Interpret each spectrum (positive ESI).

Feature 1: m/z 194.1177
194.118	999	C11H16NO2+ precursor
186.936	38
184.957	278
176.071	17
166.946	125
166.086	31
152.071	81	C8H10NO2+ (C3H6 lost)
149.060	32
148.075	75	C9H10NO+ (C2H6O lost)
135.044	882	C8H7O2+ (C3H9N lost)
134.060	17
110.060	16
107.049	103	C7H7O+ (C4H9NO lost)
98.060	41	C5H8NO+ (C6H8O lost)
What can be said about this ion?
The ion is C11H16NO2+. Confidence 1.00. tR 192 s.

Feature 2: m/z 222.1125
222.113	999	C12H16NO3+ precursor
206.961	21
204.138	41
198.972	30
178.123	454	C11H16NO+ (CO2 lost)
163.076	23	C10H11O2+ (C2H5NO lost)
163.039	332	C9H7O3+ (C3H9N lost)
162.128	31
135.044	301	C8H7O2+ (C4H9NO lost)
133.065	78	C9H9O+ (C3H7NO2 lost)
119.049	515	C8H7O+ (C4H9NO2 lost)
118.041	78	C8H6O+•
107.049	36	C7H7O+ (C5H9NO2 lost)
91.054	255	C7H7+ (C5H9NO3 lost)
What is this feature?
The ion is C12H16NO3+. Confidence 1.00. tR 85 s.

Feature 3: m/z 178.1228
178.123	999	C11H16NO+ precursor
159.946	38
150.091	37	C9H12NO+ (C2H4 lost)
150.055	420
135.032	48
132.959	187
122.060	80	C7H8NO+ (C4H8 lost)
119.049	579	C8H7O+ (C3H9N lost)
114.948	63
102.948	42
95.049	70	C6H7O+ (C5H9N lost)
91.054	311	C7H7+ (C4H9NO lost)
90.948	39
88.022	40
What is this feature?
The ion is C11H16NO+. Confidence 1.00. tR 203 s.
Ranked candidates for C11H16NO [M]+: 12% [(E)-2-(4-hydroxyphenyl)ethenyl]-trimethylazanium, C[N+](C)(C)C=Cc1ccc(O)cc1; 10% trimethyl(phenacyl)azanium, C[N+](C)(C)CC(=O)c1ccccc1; 6% trimethyl-(4-methylbenzoyl)azanium, Cc1ccc(C(=O)[N+](C)(C)C)cc1; 5% (2-formylphenyl)methyl-trimethylazanium, C[N+](C)(C)Cc1ccccc1C=O; 67% something else

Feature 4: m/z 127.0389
127.039	999	C6H7O3+ precursor
116.972	10
109.065	30
109.028	423	C6H5O2+ (H2O lost)
103.956	6
99.044	79	C5H7O2+ (CO lost)
85.028	10	C4H5O2+ (C2H2O lost)
84.960	9
83.049	12	C5H7O+ (CO2 lost)
83.013	6	C4H3O2+ (C2H4O lost)
81.070	60
81.034	262	C5H5O+ (CH2O2 lost)
79.055	16
71.049	62	C4H7O+ (C2O2 lost)
Annotation?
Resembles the [M+H-H2O]+ spectrum of 3,4-dihydroxyphenylglycol (OCC(O)c1ccc(O)c(O)c1, m/z 153.0546); the precursor differs by -C2H2. Ion formula C6H7O3+. The formula is firmer than the structure. tR 32 s.

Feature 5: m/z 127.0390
127.039	869	C6H7O3+ precursor
116.966	50
110.024	16
109.029	999	C6H5O2+ (H2O lost)
99.044	96	C5H7O2+ (CO lost)
99.003	43
97.029	16
97.008	18
85.029	20
83.049	24
83.013	16
81.070	19
81.034	495	C5H5O+ (CH2O2 lost)
71.049	69	C4H7O+ (C2O2 lost)
Annotation?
The ion is C6H7O3+. Confidence 1.00. tR 200 s.

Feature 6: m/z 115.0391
115.039	999	C5H7O3+ precursor
106.979	64
105.003	460
97.065	72
97.029	190	C5H5O2+ (H2O lost)
93.037	95
90.948	76
88.969	132
87.044	581	C4H7O2+ (CO lost)
87.008	186	C3H3O3+ (C2H4 lost)
86.993	50
78.950	58
73.065	50
73.029	75	C3H5O2+ (C2H2O lost)
Best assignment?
The ion is C5H7O3+. Confidence 0.97. tR 181 s.

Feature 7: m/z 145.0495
145.050	207	C6H9O4+ precursor
130.982	15
127.039	230	C6H7O3+ (H2O lost)
121.966	30
118.968	24
101.023	12
99.044	999	C5H7O2+ (CH2O2 lost)
85.029	64	C4H5O2+ (C2H4O2 lost)
84.960	19
83.013	26
81.034	90	C5H5O+ (CH2O2 + H2O lost)
71.049	252	C4H7O+ (C2H2O3 lost)
Annotation?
The ion is C6H9O4+. Confidence 1.00. tR 87 s.

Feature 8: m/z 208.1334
208.134	560	C12H18NO2+ precursor
203.939	131
202.967	25
189.962	36
186.936	36
185.928	52
184.970	75
184.957	122
174.985	54
166.946	54
149.060	999	C9H9O2+ (C3H9N lost)
121.065	25
107.049	247	C7H7O+ (C5H11NO lost)
105.070	78	C8H9+ (C4H9NO2 lost)
What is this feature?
The ion is C12H18NO2+. Confidence 0.99. tR 437 s.
Ranked candidates: 10% C[N+](C)(C)Cc1ccc(CC(=O)O)cc1 as [M]+ (in silico); 5% Phenylalanine betaine, C[N+](C)(C)C(Cc1ccccc1)C(=O)[O-] as [M]+; 85% something else

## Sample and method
MS platform: Q Exactive
Run type: blank
Method: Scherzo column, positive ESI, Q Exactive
Dataset: Tomato Endophyte Positive Mode
